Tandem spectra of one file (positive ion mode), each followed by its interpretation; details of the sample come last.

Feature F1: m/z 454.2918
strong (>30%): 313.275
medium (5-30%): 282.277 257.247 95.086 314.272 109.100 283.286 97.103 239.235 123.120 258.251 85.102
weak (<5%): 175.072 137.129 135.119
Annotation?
Fragments are those of a lysophosphatidylethanolamine. Mass fits LPE 16:0, C21H44NO7P, as [M+H]+. Observed at 6.5 min.
Annotated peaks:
314.272 C18H36NO3+
313.275 C19H37O3+
282.277 C18H36NO+
257.247 C16H33O2+
135.119 C10H15+
109.100 C8H13+
97.103 C7H13+
95.086 C7H11+
85.102 C6H13+

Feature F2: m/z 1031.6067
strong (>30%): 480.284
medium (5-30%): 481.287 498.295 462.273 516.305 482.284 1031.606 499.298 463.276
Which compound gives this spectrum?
Ion formula C52H91N2O14S2+; adduct and structure open. Observed at 3.8 min.
Structure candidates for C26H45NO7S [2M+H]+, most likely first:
taurohyocholic acid, CC(CCC(=O)NCCS(=O)(=O)O)C1CCC2C3C(O)C(O)C4CC(O)CCC4(C)C3CCC12C, p=30%
Taurocholic acid, CC(CCC(=O)NCCS(=O)(=O)O)C1CCC2C3C(O)CC4CC(O)CCC4(C)C3CC(O)C12C, p=10%
something else, p=60%

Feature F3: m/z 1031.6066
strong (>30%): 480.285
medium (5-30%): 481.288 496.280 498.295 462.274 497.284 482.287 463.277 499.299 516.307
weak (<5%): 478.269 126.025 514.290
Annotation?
Ion formula C52H91N2O14S2+; adduct and structure open. Likely class: Steroids and steroid derivatives. Observed at 4.1 min.
Structure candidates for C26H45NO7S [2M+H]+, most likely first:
taurohyocholic acid, CC(CCC(=O)NCCS(=O)(=O)O)C1CCC2C3C(O)C(O)C4CC(O)CCC4(C)C3CCC12C, p=30%
Taurocholic acid, CC(CCC(=O)NCCS(=O)(=O)O)C1CCC2C3C(O)CC4CC(O)CCC4(C)C3CC(O)C12C, p=10%
something else, p=60%

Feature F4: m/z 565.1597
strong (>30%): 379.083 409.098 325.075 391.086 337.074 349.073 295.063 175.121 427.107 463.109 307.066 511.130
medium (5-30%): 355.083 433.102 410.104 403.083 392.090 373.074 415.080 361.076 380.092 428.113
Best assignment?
[M+H]+ of C26H28O14. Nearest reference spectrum Isoschaftoside, c1cc(-c2cc(=O)c3c(O)c(C4OCC(O)C(O)C4O)c(O)c(C4OC(CO)C(O)C(O)C4O)c3o2)ccc1O; the fit is partial, so an isomer is as likely. The spectrum does not separate it from Schaftoside (O=c1cc(-c2ccc(O)cc2)oc2c(C3OCC(O)C(O)C3O)c(O)c(C3OC(CO)C(O)C(O)C3O)c(O)c12). Observed at 3.4 min.
Annotated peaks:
415.080 C24H15O7+
409.098 C15H21O13+
403.083 C23H15O7+
391.086 C15H19O12+
373.074 C15H17O11+
361.076 C14H17O11+
355.083 C19H15O7+
337.074 C19H13O6+
307.066 C11H15O10+
295.063 C17H11O5+

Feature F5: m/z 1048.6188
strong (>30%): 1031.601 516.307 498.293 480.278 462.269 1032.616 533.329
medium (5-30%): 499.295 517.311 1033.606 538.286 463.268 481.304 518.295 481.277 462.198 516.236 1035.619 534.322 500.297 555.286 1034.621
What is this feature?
Ion formula C52H94N3O14S2+; adduct and structure open. Another ion of the same compound would help confirm this. Observed at 4.5 min.
Annotated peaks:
1031.601 C52H91N2O14S2+

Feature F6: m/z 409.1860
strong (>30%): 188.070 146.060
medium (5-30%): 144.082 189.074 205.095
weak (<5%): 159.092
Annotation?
Ion formula C22H25N4O4+; adduct and structure open. Observed at 2.3 min.
Structure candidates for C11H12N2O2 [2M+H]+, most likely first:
Tryptophan, NC(Cc1c[nH]c2ccccc12)C(=O)O, p=30%
something else, p=70%
Annotated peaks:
205.095 C6H13N4O4+
159.092 C10H11N2+
146.060 C9H8NO+
144.082 C10H10N+

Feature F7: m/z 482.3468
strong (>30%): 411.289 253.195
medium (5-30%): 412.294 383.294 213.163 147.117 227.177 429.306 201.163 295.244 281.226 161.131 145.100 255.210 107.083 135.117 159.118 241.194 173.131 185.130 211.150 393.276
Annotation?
Ion formula C27H48NO6+; adduct and structure open. Likely class: Steroids and steroid derivatives. Observed at 5.7 min.
Annotated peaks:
429.306 C27H41O4+
411.289 C27H39O3+
393.276 C27H37O2+
383.294 C26H39O2+
255.210 C19H27+
253.195 C19H25+
241.194 C18H25+
213.163 C16H21+
211.150 C16H19+
201.163 C15H21+
161.131 C12H17+
159.118 C12H15+
147.117 C11H15+
135.117 C10H15+

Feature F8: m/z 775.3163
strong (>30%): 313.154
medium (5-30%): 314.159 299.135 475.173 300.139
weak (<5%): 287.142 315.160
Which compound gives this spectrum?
C40H47N4O12+; most likely C40H46N4O12 as [M+H]+. No structure assigned. Likely class: Tetrapyrroles and derivatives. Observed at 5.7 min.

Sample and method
Sample origin: Mus musculus
Mass spectrometer: maXis
Preparation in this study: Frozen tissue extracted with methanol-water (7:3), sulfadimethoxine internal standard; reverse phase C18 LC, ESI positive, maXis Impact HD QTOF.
Health: healthy
Method: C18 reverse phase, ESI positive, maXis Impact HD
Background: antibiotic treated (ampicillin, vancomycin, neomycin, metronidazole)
Treatment: gavage of Taurocholic acid
Material: jejunum
Extract: methanol-water (7:3)
Data set: Antibiotic Mice All Tissue
Tags: Antibiotics, Bile Acids, Mice tissue
MassIVE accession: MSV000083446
